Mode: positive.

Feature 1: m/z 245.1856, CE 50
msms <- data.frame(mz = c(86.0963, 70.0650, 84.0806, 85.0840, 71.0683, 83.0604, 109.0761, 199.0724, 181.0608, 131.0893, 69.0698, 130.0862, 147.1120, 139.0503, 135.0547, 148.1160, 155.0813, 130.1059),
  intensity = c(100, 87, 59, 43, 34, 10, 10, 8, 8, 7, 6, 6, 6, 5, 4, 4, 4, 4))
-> Likely formula C12H24N2O3 ([M+H]+, ion C12H25N2O3+). Class: Carboxylic acids and derivatives. Confidence 0.93. It comes off at 13.0 min.
Annotated peaks: 147.1120 C6H15N2O2+; 130.0862 C6H12NO2+; 109.0761 C6H9N2+; 86.0963 C5H12N+; 84.0806 C5H10N+; 83.0604 C4H7N2+; 70.0650 C4H8N+; 69.0698 C5H9+

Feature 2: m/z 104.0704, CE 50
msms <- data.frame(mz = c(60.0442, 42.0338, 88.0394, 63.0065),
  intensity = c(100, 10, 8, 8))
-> The ion is C4H10NO2+. Confidence 0.99. It comes off at 13.0 min.
Annotated peaks: 88.0394 C3H6NO2+; 60.0442 C2H6NO+; 42.0338 C2H4N+

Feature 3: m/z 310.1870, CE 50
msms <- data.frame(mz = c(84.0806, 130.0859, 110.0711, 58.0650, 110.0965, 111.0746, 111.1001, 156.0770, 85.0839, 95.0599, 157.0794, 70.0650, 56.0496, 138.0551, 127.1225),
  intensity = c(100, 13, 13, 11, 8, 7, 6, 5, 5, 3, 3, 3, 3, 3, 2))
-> Best formula C14H23N5O3 as [M+H]+; not identified further. It comes off at 13.0 min.
Annotated peaks: 156.0770 C6H10N3O2+; 130.0859 C6H12NO2+; 110.0965 C7H12N+; 110.0711 C5H8N3+; 84.0806 C5H10N+; 58.0650 C3H8N+

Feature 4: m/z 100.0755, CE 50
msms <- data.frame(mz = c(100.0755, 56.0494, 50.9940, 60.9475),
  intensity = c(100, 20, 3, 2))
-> The ion is C5H10NO+. Confidence 0.99. It comes off at 13.0 min.
Annotated peaks: 100.0755 C5H10NO+ precursor; 56.0494 C3H6N+

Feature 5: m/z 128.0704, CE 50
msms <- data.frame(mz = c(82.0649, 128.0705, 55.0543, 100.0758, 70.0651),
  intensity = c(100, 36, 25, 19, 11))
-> The ion is C6H10NO2+. Confidence 1.00. It comes off at 13.0 min.
Chance of each structure: O=C(O)C1=NCCCC1 as [M+H]+, p=0.31; Isoguvacine, O=C(O)C1=CCNCC1 as [M+H]+, p=0.07; O=C(O)C1CCC(O)CN1 as [M+H-H2O]+, p=0.04; 4-Methylene-proline, C=C1CNC(C(=O)O)C1 as [M+H]+, p=0.04; not listed, p=0.54
Annotated peaks: 128.0705 C6H10NO2+ precursor; 100.0758 C5H10NO+; 82.0649 C5H8N+; 70.0651 C4H8N+; 55.0543 C4H7+

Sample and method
Mass spectrometer: Thermo Orbitrap Exploris 240
Run type: pooled QC
Sample: material: Bacterial cells
Study: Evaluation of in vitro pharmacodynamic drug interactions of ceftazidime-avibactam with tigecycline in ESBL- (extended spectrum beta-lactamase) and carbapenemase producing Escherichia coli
